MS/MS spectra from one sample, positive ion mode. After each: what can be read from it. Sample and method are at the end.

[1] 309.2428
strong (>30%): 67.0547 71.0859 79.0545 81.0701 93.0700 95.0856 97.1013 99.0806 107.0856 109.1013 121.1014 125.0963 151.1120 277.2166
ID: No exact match. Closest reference: FA 18:3;O ([M+H]+ 295.2268), shifted by +14.0157 (+CH2). Ion C19H33O3+, neutral C19H32O3. Reads as one more CH2 (methylated form or homolog). The link is tentative. Observed at 4.3 min.
Peaks:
m/z 67.0547 C5H7+
m/z 71.0859 C5H11+
m/z 79.0545 C6H7+
m/z 81.0701 C6H9+
m/z 93.0700 C7H9+
m/z 95.0856 C7H11+
m/z 97.1013 C7H13+
m/z 99.0806 C6H11O+
m/z 107.0856 C8H11+
m/z 109.1013 C8H13+
m/z 125.0963 C8H13O+
m/z 151.1120 C10H15O+
m/z 277.2166 C18H29O2+ loss of CH4O

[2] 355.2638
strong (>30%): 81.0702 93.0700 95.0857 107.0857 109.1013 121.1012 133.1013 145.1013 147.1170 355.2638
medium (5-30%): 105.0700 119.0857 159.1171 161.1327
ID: Ion formula C24H35O2+; adduct and structure open. Likely class: Steroids and steroid derivatives. Confidence 0.98. Observed at 4.2 min.
Peaks:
m/z 81.0702 C6H9+
m/z 93.0700 C7H9+
m/z 95.0857 C7H11+
m/z 105.0700 C8H9+
m/z 107.0857 C8H11+
m/z 109.1013 C8H13+
m/z 119.0857 C9H11+
m/z 133.1013 C10H13+
m/z 145.1013 C11H13+
m/z 147.1170 C11H15+
m/z 159.1171 C12H15+
m/z 161.1327 C12H17+
m/z 355.2638 C24H35O2+ (precursor)
Possible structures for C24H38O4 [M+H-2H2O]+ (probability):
CC(CCC(=O)O)C1CCC2C3CC(=O)C4CC(O)CCC4(C)C3CCC12C, p=0.06
3alpha,12beta-Dihydroxy-5beta-chol-9(11)-en-24-oic Acid, CC(CCC(=O)O)C1CCC2C3CCC4CC(O)CCC4(C)C3=CC(O)C12C, p=0.04
CC(CCC(=O)O)C1CCC2C3C(O)CC4CC(O)=CCC4(C)C3CCC12C, p=0.03
something else, p=0.87

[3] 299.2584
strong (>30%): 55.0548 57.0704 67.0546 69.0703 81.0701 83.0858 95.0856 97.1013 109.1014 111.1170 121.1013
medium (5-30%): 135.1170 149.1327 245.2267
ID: Ion formula C18H35O3+; adduct and structure open. Confidence 1.00. Observed at 4.3 min.
Peaks:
m/z 55.0548 C4H7+
m/z 57.0704 C4H9+
m/z 67.0546 C5H7+
m/z 69.0703 C5H9+
m/z 81.0701 C6H9+
m/z 83.0858 C6H11+
m/z 95.0856 C7H11+
m/z 97.1013 C7H13+
m/z 109.1014 C8H13+
m/z 111.1170 C8H15+
m/z 135.1170 C10H15+
m/z 149.1327 C11H17+
m/z 245.2267 C18H29+ loss of 3 H2O

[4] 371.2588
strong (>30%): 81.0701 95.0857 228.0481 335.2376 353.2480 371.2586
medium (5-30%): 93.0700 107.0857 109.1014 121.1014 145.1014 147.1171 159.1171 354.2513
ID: Ion formula C24H35O3+; adduct and structure open. Likely class: Steroids and steroid derivatives. Confidence 1.00. Observed at 3.9 min.
Peaks:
m/z 81.0701 C6H9+
m/z 93.0700 C7H9+
m/z 95.0857 C7H11+
m/z 107.0857 C8H11+
m/z 109.1014 C8H13+
m/z 145.1014 C11H13+
m/z 147.1171 C11H15+
m/z 159.1171 C12H15+
m/z 335.2376 C24H31O+ loss of 2 H2O
m/z 353.2480 C24H33O2+ loss of H2O
m/z 371.2586 C24H35O3+ (precursor)

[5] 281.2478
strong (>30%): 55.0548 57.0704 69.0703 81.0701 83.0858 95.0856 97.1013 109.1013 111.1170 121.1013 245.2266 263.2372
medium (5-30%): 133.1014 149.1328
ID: Ion formula C18H33O2+; adduct and structure open. Likely class: Fatty Acyls. Confidence 1.00. Observed at 4.3 min.
Peaks:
m/z 55.0548 C4H7+
m/z 57.0704 C4H9+
m/z 69.0703 C5H9+
m/z 81.0701 C6H9+
m/z 83.0858 C6H11+
m/z 95.0856 C7H11+
m/z 97.1013 C7H13+
m/z 109.1013 C8H13+
m/z 111.1170 C8H15+
m/z 133.1014 C10H13+
m/z 149.1328 C11H17+
m/z 245.2266 C18H29+ loss of 2 H2O
m/z 263.2372 C18H31O+ loss of H2O

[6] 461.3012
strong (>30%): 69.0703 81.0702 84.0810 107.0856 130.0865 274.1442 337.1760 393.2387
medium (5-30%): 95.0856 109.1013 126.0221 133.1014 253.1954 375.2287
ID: Ion formula C26H41N2O5+; adduct and structure open. Confidence 0.98. Observed at 3.9 min.
Peaks:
m/z 69.0703 C5H9+
m/z 81.0702 C6H9+
m/z 84.0810 C5H10N+
m/z 95.0856 C7H11+
m/z 107.0856 C8H11+
m/z 109.1013 C8H13+
m/z 130.0865 C6H12NO2+
m/z 133.1014 C10H13+
m/z 253.1954 C19H25+
m/z 274.1442 C16H20NO3+
m/z 337.1760 C17H25N2O5+
m/z 375.2287 C21H31N2O4+ loss of C5H10O
m/z 393.2387 C21H33N2O5+ loss of C5H8

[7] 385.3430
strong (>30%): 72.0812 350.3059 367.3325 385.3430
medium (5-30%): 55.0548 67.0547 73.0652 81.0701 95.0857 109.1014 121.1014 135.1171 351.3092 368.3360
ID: Likely formula C22H44N2O3 ([M+H]+, ion C22H45N2O3+). Confidence 0.98. Observed at 4.0 min.
Peaks:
m/z 55.0548 C4H7+
m/z 67.0547 C5H7+
m/z 72.0812 C4H10N+
m/z 73.0652 C4H9O+
m/z 81.0701 C6H9+
m/z 95.0857 C7H11+
m/z 109.1014 C8H13+
m/z 135.1171 C10H15+
m/z 350.3059 C22H40NO2+ loss of H2O + NH3
m/z 367.3325 C22H43N2O2+ loss of H2O
m/z 385.3430 C22H45N2O3+ (precursor)

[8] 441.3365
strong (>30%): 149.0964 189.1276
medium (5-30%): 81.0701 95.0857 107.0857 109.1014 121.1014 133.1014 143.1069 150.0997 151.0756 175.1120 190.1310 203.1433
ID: Ion formula C29H45O3+; adduct and structure open. Likely class: Prenol lipids. Confidence 0.93. Observed at 4.3 min.
Peaks:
m/z 81.0701 C6H9+
m/z 95.0857 C7H11+
m/z 107.0857 C8H11+
m/z 109.1014 C8H13+
m/z 133.1014 C10H13+
m/z 143.1069 C8H15O2+
m/z 149.0964 C10H13O+
m/z 151.0756 C9H11O2+
m/z 175.1120 C12H15O+
m/z 189.1276 C13H17O+
m/z 203.1433 C14H19O+

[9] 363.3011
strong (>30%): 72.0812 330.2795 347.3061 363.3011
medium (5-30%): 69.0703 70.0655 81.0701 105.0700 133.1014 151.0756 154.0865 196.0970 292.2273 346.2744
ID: Ion formula C22H39N2O2+; adduct and structure open. Confidence 0.98. Observed at 4.0 min.
Peaks:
m/z 69.0703 C5H9+
m/z 70.0655 C4H8N+
m/z 72.0812 C4H10N+
m/z 81.0701 C6H9+
m/z 105.0700 C8H9+
m/z 133.1014 C10H13+
m/z 151.0756 C9H11O2+
m/z 154.0865 C8H12NO2+
m/z 292.2273 C18H30NO2+ loss of C4H9N
m/z 346.2744 C22H36NO2+ loss of NH3
m/z 363.3011 C22H39N2O2+ (precursor)

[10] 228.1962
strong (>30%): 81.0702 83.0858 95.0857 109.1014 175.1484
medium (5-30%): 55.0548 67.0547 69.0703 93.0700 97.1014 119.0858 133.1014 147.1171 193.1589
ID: Ion formula C13H26NO2+; adduct and structure open. Likely class: Fatty Acyls. Confidence 1.00. Observed at 4.0 min.
Peaks:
m/z 55.0548 C4H7+
m/z 67.0547 C5H7+
m/z 69.0703 C5H9+
m/z 81.0702 C6H9+
m/z 83.0858 C6H11+
m/z 93.0700 C7H9+
m/z 95.0857 C7H11+
m/z 97.1014 C7H13+
m/z 109.1014 C8H13+
m/z 119.0858 C9H11+
m/z 133.1014 C10H13+ loss of C3H13NO2
m/z 147.1171 C11H15+ loss of C2H11NO2
m/z 175.1484 C13H19+ loss of 2 H2O + NH3
m/z 193.1589 C13H21O+ loss of H2O + NH3

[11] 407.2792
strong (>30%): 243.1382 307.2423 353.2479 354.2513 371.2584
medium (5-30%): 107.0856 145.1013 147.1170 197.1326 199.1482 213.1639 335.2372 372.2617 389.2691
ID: [M+H]+, C24H38O5, CC(CCC(=O)O)C1CCC2C3C(O)CC4CC(O)CCC4(C)C3CC(=O)C12C, 3-alpha-7-beta-12-keto [level 2]. Belongs to Lipids and lipid-like molecules / Steroids and steroid derivatives. Observed at 3.9 min.
Peaks:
m/z 107.0856 C8H11+
m/z 145.1013 C11H13+
m/z 147.1170 C11H15+
m/z 197.1326 C15H17+
m/z 199.1482 C15H19+
m/z 213.1639 C16H21+
m/z 307.2423 C23H31+
m/z 335.2372 C24H31O+ loss of H8O4
m/z 353.2479 C24H33O2+ loss of 3 H2O
m/z 371.2584 C24H35O3+ loss of 2 H2O
m/z 389.2691 C24H37O4+ loss of H2O

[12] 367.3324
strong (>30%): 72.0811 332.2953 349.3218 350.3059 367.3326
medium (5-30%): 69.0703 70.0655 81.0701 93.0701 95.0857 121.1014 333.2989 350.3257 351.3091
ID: Ion formula C22H43N2O2+; adduct and structure open. Confidence 0.99. Observed at 4.0 min.
Peaks:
m/z 69.0703 C5H9+
m/z 70.0655 C4H8N+
m/z 72.0811 C4H10N+
m/z 81.0701 C6H9+
m/z 93.0701 C7H9+
m/z 95.0857 C7H11+
m/z 332.2953 C22H38NO+ loss of H2O + NH3
m/z 349.3218 C22H41N2O+ loss of H2O
m/z 350.3059 C22H40NO2+ loss of NH3
m/z 367.3326 C22H43N2O2+ (precursor)

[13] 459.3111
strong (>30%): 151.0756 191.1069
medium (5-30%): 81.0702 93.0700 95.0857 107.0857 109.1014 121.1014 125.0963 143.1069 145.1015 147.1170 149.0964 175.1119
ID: Ion formula C28H43O5+; adduct and structure open. Confidence 0.98. Observed at 4.1 min.
Peaks:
m/z 81.0702 C6H9+
m/z 93.0700 C7H9+
m/z 95.0857 C7H11+
m/z 107.0857 C8H11+
m/z 109.1014 C8H13+
m/z 125.0963 C8H13O+
m/z 143.1069 C8H15O2+
m/z 145.1015 C11H13+
m/z 147.1170 C11H15+
m/z 149.0964 C10H13O+
m/z 151.0756 C9H11O2+
m/z 175.1119 C12H15O+
m/z 191.1069 C12H15O2+

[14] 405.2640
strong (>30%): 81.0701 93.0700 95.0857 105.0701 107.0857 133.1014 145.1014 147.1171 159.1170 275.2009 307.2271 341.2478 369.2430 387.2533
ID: Ion formula C24H37O5+; adduct and structure open. Confidence 0.99. Observed at 4.0 min.
Peaks:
m/z 81.0701 C6H9+
m/z 93.0700 C7H9+
m/z 95.0857 C7H11+
m/z 105.0701 C8H9+
m/z 107.0857 C8H11+
m/z 133.1014 C10H13+
m/z 145.1014 C11H13+
m/z 147.1171 C11H15+
m/z 159.1170 C12H15+
m/z 275.2009 C18H27O2+
m/z 307.2271 C19H31O3+ loss of C5H6O2
m/z 341.2478 C23H33O2+ loss of CH2O2 + H2O
m/z 369.2430 C24H33O3+ loss of 2 H2O
m/z 387.2533 C24H35O4+ loss of H2O

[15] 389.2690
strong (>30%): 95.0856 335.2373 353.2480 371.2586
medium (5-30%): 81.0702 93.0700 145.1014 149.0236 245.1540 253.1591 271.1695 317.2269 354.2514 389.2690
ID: Ion formula C24H37O4+; adduct and structure open. Confidence 1.00. Observed at 3.9 min.
Peaks:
m/z 81.0702 C6H9+
m/z 93.0700 C7H9+
m/z 95.0856 C7H11+
m/z 145.1014 C11H13+
m/z 149.0236 C8H5O3+
m/z 245.1540 C16H21O2+
m/z 271.1695 C18H23O2+
m/z 317.2269 C24H29+ loss of H8O4
m/z 335.2373 C24H31O+ loss of 3 H2O
m/z 353.2480 C24H33O2+ loss of 2 H2O
m/z 371.2586 C24H35O3+ loss of H2O
m/z 389.2690 C24H37O4+ (precursor)

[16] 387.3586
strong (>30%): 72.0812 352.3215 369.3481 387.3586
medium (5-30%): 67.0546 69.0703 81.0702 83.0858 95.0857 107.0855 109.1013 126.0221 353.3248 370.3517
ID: Likely formula C22H46N2O3 ([M+H]+, ion C22H47N2O3+). Confidence 0.95. Observed at 4.3 min.
Peaks:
m/z 67.0546 C5H7+
m/z 69.0703 C5H9+
m/z 72.0812 C4H10N+
m/z 81.0702 C6H9+
m/z 83.0858 C6H11+
m/z 95.0857 C7H11+
m/z 107.0855 C8H11+
m/z 109.1013 C8H13+
m/z 352.3215 C22H42NO2+ loss of H2O + NH3
m/z 369.3481 C22H45N2O2+ loss of H2O
m/z 387.3586 C22H47N2O3+ (precursor)
Possible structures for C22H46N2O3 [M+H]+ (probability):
CCCCCCCCC(O)C(O)CCCCCCCC(=O)NCCCCN (in silico), p=0.11
something else, p=0.89

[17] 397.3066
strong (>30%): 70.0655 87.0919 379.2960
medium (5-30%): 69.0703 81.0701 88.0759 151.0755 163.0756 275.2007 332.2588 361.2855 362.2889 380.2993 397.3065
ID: Ion formula probably C22H41N2O4+. Confidence 0.73. Observed at 3.9 min.
Peaks:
m/z 69.0703 C5H9+
m/z 70.0655 C4H8N+
m/z 81.0701 C6H9+
m/z 87.0919 C4H11N2+
m/z 88.0759 C4H10NO+
m/z 151.0755 C9H11O2+
m/z 163.0756 C10H11O2+
m/z 332.2588 C21H34NO2+ loss of CH7NO2
m/z 361.2855 C22H37N2O2+ loss of 2 H2O
m/z 379.2960 C22H39N2O3+ loss of H2O
m/z 397.3065 C22H41N2O4+ (precursor)

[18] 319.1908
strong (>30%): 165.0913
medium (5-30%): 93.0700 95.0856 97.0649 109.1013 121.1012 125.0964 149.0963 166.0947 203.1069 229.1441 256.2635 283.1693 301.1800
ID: Ion formula C19H27O4+; adduct and structure open. Confidence 1.00. Observed at 4.2 min.
Peaks:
m/z 93.0700 C7H9+
m/z 95.0856 C7H11+
m/z 97.0649 C6H9O+
m/z 109.1013 C8H13+
m/z 125.0964 C8H13O+
m/z 149.0963 C10H13O+
m/z 165.0913 C10H13O2+
m/z 203.1069 C13H15O2+
m/z 229.1441 C12H21O4+ loss of C7H6
m/z 283.1693 C19H23O2+ loss of 2 H2O
m/z 301.1800 C19H25O3+ loss of H2O

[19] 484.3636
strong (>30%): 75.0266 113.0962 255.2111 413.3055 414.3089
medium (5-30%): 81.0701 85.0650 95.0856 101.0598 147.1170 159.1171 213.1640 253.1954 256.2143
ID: Likely formula C27H46O6 ([M+NH4]+, ion C27H50NO6+). Likely class: Steroids and steroid derivatives. Confidence 0.97. Observed at 3.9 min.
Peaks:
m/z 81.0701 C6H9+
m/z 85.0650 C5H9O+
m/z 95.0856 C7H11+
m/z 101.0598 C5H9O2+
m/z 113.0962 C7H13O+
m/z 147.1170 C11H15+
m/z 159.1171 C12H15+
m/z 213.1640 C16H21+
m/z 253.1954 C19H25+
m/z 255.2111 C19H27+
m/z 413.3055 C27H41O3+ loss of H9NO3
Possible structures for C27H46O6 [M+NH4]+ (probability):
CC(CCC(O)C(C)C1C(O)CC2C3C(O)CC4CC(O)CCC4(C)C3CCC21C)C(=O)O, p=0.20
CC(CCC(O)C(C)C(=O)O)C1C(O)CC2C3C(O)CC4CC(O)CCC4(C)C3CCC21C, p=0.07
something else, p=0.73

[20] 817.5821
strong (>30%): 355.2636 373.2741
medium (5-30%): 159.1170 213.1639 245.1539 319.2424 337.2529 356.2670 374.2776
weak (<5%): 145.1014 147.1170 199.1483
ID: Ion formula C48H81O10+; adduct and structure open. Likely class: Steroids and steroid derivatives. Confidence 1.00. Observed at 4.1 min.
Peaks:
m/z 145.1014 C11H13+
m/z 147.1170 C11H15+
m/z 159.1170 C12H15+
m/z 199.1483 C15H19+
m/z 213.1639 C16H21+
m/z 245.1539 C16H21O2+
m/z 319.2424 C24H31+
m/z 337.2529 C24H33O+
m/z 355.2636 C24H35O2+
m/z 373.2741 C24H37O3+
Possible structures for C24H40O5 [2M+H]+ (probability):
cholic acid, CC(CCC(=O)O)C1CCC2C3C(O)CC4CC(O)CCC4(C)C3CC(O)C12C, p=0.30
something else, p=0.70

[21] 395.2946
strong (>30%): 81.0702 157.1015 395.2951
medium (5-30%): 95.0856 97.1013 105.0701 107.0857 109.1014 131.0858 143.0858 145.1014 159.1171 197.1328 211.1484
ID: Ion formula C27H39O2+; adduct and structure open. Likely class: Steroids and steroid derivatives. Confidence 1.00. Observed at 4.1 min.
Peaks:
m/z 81.0702 C6H9+
m/z 95.0856 C7H11+
m/z 97.1013 C7H13+
m/z 105.0701 C8H9+
m/z 107.0857 C8H11+
m/z 109.1014 C8H13+
m/z 131.0858 C10H11+
m/z 143.0858 C11H11+
m/z 145.1014 C11H13+
m/z 157.1015 C12H13+
m/z 159.1171 C12H15+
m/z 197.1328 C15H17+
m/z 211.1484 C16H19+
m/z 395.2951 C27H39O2+ (precursor)

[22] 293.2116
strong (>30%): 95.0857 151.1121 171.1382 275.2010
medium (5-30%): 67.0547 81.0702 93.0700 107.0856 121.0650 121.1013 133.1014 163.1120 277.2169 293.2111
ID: Ion formula C18H29O3+; adduct and structure open. Confidence 1.00. Observed at 4.0 min.
Peaks:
m/z 67.0547 C5H7+
m/z 81.0702 C6H9+
m/z 93.0700 C7H9+
m/z 95.0857 C7H11+
m/z 107.0856 C8H11+
m/z 121.0650 C8H9O+
m/z 133.1014 C10H13+
m/z 151.1121 C10H15O+
m/z 163.1120 C11H15O+
m/z 171.1382 C10H19O2+
m/z 275.2010 C18H27O2+ loss of H2O
m/z 293.2111 C18H29O3+ (precursor)

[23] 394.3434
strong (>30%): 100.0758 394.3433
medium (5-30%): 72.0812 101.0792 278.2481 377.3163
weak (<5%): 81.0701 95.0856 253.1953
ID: Likely formula C23H43N3O2 ([M+H]+, ion C23H44N3O2+). Confidence 0.92. Observed at 4.1 min.
Peaks:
m/z 72.0812 C4H10N+
m/z 81.0701 C6H9+
m/z 95.0856 C7H11+
m/z 100.0758 C5H10NO+
m/z 278.2481 C18H32NO+
m/z 377.3163 C23H41N2O2+ loss of NH3
m/z 394.3433 C23H44N3O2+ (precursor)
Possible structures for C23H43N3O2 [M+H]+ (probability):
CCCCCC=CCC=CCCCC(=O)NCCCCNCCCNC(C)=O (in silico), p=0.15
something else, p=0.85

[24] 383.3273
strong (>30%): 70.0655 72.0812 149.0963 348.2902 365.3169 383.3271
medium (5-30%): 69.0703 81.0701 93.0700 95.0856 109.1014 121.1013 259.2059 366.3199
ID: Likely formula C22H42N2O3 ([M+H]+, ion C22H43N2O3+). Confidence 0.94. Observed at 4.2 min.
Peaks:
m/z 69.0703 C5H9+
m/z 70.0655 C4H8N+
m/z 72.0812 C4H10N+
m/z 81.0701 C6H9+
m/z 93.0700 C7H9+
m/z 95.0856 C7H11+
m/z 109.1014 C8H13+
m/z 149.0963 C10H13O+
m/z 348.2902 C22H38NO2+ loss of H2O + NH3
m/z 365.3169 C22H41N2O2+ loss of H2O
m/z 383.3271 C22H43N2O3+ (precursor)

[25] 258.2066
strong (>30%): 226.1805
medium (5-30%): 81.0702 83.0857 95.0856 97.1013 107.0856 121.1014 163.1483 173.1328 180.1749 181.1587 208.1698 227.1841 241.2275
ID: Likely formula C14H27NO3 ([M+H]+, ion C14H28NO3+). Confidence 0.96. Observed at 4.3 min.
Peaks:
m/z 81.0702 C6H9+
m/z 83.0857 C6H11+
m/z 95.0856 C7H11+
m/z 97.1013 C7H13+
m/z 107.0856 C8H11+
m/z 163.1483 C12H19+ loss of C2H9NO3
m/z 173.1328 C13H17+ loss of CH11NO3
m/z 180.1749 C12H22N+ loss of C2H6O3
m/z 181.1587 C12H21O+ loss of C2H7NO2
m/z 208.1698 C13H22NO+ loss of CH6O2
m/z 226.1805 C13H24NO2+ loss of CH4O
Possible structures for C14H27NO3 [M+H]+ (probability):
COC(=O)CCCCCCCCCCCC(N)=O (in silico), p=0.09
14-amino-14-oxotetradecanoic acid, NC(=O)CCCCCCCCCCCCC(=O)O (in silico), p=0.03
something else, p=0.88

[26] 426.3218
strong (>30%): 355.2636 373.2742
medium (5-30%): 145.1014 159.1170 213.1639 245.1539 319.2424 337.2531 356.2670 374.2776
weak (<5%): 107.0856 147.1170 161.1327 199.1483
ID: cholic acid, C24H40O5, [M+NH4]+, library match (level 2). SMILES CC(CCC(=O)O)C1CCC2C3C(O)CC4CC(O)CCC4(C)C3CC(O)C12C. Observed at 4.1 min.
Peaks:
m/z 107.0856 C8H11+
m/z 145.1014 C11H13+
m/z 147.1170 C11H15+
m/z 159.1170 C12H15+
m/z 161.1327 C12H17+
m/z 199.1483 C15H19+
m/z 213.1639 C16H21+
m/z 337.2531 C24H33O+ loss of H11NO4
m/z 355.2636 C24H35O2+ loss of H9NO3
m/z 373.2742 C24H37O3+ loss of 2 H2O + NH3

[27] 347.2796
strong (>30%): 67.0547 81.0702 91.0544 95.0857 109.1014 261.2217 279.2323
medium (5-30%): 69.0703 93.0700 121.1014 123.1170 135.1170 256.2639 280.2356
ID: Likely formula C19H38O5 ([M+H]+, ion C19H39O5+). Likely class: Fatty Acyls. Confidence 0.97. Observed at 4.2 min.
Peaks:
m/z 67.0547 C5H7+
m/z 69.0703 C5H9+
m/z 81.0702 C6H9+
m/z 91.0544 C7H7+
m/z 93.0700 C7H9+
m/z 95.0857 C7H11+
m/z 109.1014 C8H13+
m/z 123.1170 C9H15+
m/z 135.1170 C10H15+
m/z 261.2217 C18H29O+ loss of CH10O4
m/z 279.2323 C18H31O2+ loss of CH8O3
Possible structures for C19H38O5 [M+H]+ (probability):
methyl 9,10,18-trihydroxyoctadecanoate, COC(=O)CCCCCCCC(O)C(O)CCCCCCCCO, p=0.04
9,18-dihydroxy-10-methoxyoctadecanoic acid, COC(CCCCCCCCO)C(O)CCCCCCCC(=O)O, p=0.04
10,18-dihydroxy-9-methoxyoctadecanoic acid, COC(CCCCCCCC(=O)O)C(O)CCCCCCCCO, p=0.04
something else, p=0.88

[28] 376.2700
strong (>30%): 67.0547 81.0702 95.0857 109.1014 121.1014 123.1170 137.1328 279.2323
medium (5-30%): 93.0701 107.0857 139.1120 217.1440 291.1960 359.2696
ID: Likely formula C19H34O6 ([M+NH4]+, ion C19H38NO6+). Confidence 0.99. Observed at 4.0 min.
Peaks:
m/z 67.0547 C5H7+
m/z 81.0702 C6H9+
m/z 93.0701 C7H9+
m/z 95.0857 C7H11+
m/z 107.0857 C8H11+
m/z 109.1014 C8H13+
m/z 123.1170 C9H15+
m/z 137.1328 C10H17+
m/z 139.1120 C9H15O+
m/z 217.1440 C11H21O4+
m/z 279.2323 C18H31O2+ loss of CH7NO4
m/z 291.1960 C18H27O3+ loss of CH11NO3

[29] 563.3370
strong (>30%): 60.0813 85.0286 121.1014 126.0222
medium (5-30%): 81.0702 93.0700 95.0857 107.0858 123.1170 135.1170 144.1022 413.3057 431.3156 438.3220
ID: Likely formula C27H50N2O8S ([M+H]+, ion C27H51N2O8S+). Confidence 0.92. Observed at 3.9 min.
Peaks:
m/z 60.0813 C3H10N+
m/z 81.0702 C6H9+
m/z 85.0286 C4H5O2+
m/z 93.0700 C7H9+
m/z 95.0857 C7H11+
m/z 107.0858 C8H11+
m/z 123.1170 C9H15+
m/z 126.0222 C2H8NO3S+
m/z 135.1170 C10H15+
m/z 144.1022 C7H14NO2+
m/z 438.3220 C25H44NO5+
Possible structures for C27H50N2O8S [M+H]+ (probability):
C[N+](C)(C)CC(CC(=O)[O-])OC(=O)CCCCCCCC=CCCCCCCCC(=O)NCCS(=O)(=O)O (in silico), p=0.19
something else, p=0.81

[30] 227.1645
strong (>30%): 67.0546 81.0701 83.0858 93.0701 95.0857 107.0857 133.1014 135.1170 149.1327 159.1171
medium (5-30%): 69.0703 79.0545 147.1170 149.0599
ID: Ion formula C13H23O3+; adduct and structure open. Likely class: Fatty Acyls. Confidence 1.00. Observed at 4.3 min.
Peaks:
m/z 67.0546 C5H7+
m/z 69.0703 C5H9+
m/z 79.0545 C6H7+
m/z 81.0701 C6H9+
m/z 83.0858 C6H11+
m/z 93.0701 C7H9+
m/z 95.0857 C7H11+
m/z 107.0857 C8H11+
m/z 133.1014 C10H13+ loss of C3H10O3
m/z 135.1170 C10H15+ loss of C3H8O3
m/z 147.1170 C11H15+ loss of C2H8O3
m/z 149.1327 C11H17+ loss of C2H6O3
m/z 159.1171 C12H15+ loss of CH8O3

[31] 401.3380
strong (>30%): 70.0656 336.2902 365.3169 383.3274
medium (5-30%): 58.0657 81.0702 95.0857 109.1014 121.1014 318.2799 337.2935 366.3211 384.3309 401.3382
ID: Likely formula C22H44N2O4 ([M+H]+, ion C22H45N2O4+). Confidence 0.96. Observed at 4.0 min.
Peaks:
m/z 58.0657 C3H8N+
m/z 70.0656 C4H8N+
m/z 81.0702 C6H9+
m/z 95.0857 C7H11+
m/z 109.1014 C8H13+
m/z 318.2799 C21H36NO+ loss of CH9NO3
m/z 336.2902 C21H38NO2+ loss of CH7NO2
m/z 365.3169 C22H41N2O2+ loss of 2 H2O
m/z 383.3274 C22H43N2O3+ loss of H2O
m/z 401.3382 C22H45N2O4+ (precursor)

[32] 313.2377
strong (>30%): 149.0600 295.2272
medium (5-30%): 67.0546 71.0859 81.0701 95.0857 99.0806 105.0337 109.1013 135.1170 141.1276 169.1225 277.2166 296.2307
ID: Likely formula C18H32O4 ([M+H]+, ion C18H33O4+). Confidence 0.76. Observed at 4.1 min.
Peaks:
m/z 67.0546 C5H7+
m/z 71.0859 C5H11+
m/z 81.0701 C6H9+
m/z 95.0857 C7H11+
m/z 99.0806 C6H11O+
m/z 105.0337 C7H5O+
m/z 109.1013 C8H13+
m/z 135.1170 C10H15+
m/z 141.1276 C9H17O+
m/z 149.0600 C9H9O2+
m/z 169.1225 C10H17O2+
m/z 277.2166 C18H29O2+ loss of 2 H2O
m/z 295.2272 C18H31O3+ loss of H2O

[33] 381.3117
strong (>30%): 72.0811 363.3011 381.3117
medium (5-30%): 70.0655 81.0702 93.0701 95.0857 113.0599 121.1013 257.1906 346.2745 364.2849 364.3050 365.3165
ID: Ion formula C22H41N2O3+; adduct and structure open. Confidence 0.92. Observed at 3.9 min.
Peaks:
m/z 70.0655 C4H8N+
m/z 72.0811 C4H10N+
m/z 81.0702 C6H9+
m/z 93.0701 C7H9+
m/z 95.0857 C7H11+
m/z 113.0599 C6H9O2+
m/z 346.2745 C22H36NO2+ loss of H2O + NH3
m/z 363.3011 C22H39N2O2+ loss of H2O
m/z 364.2849 C22H38NO3+ loss of NH3
m/z 381.3117 C22H41N2O3+ (precursor)

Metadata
Source: Mus musculus
Acquired on: Q Exactive
Run details: material: feces; method: C18 positive mode DDA Q Exactive
Title: Maternal Infant Mouse Antibiotics
Tags: antibiotics, milk
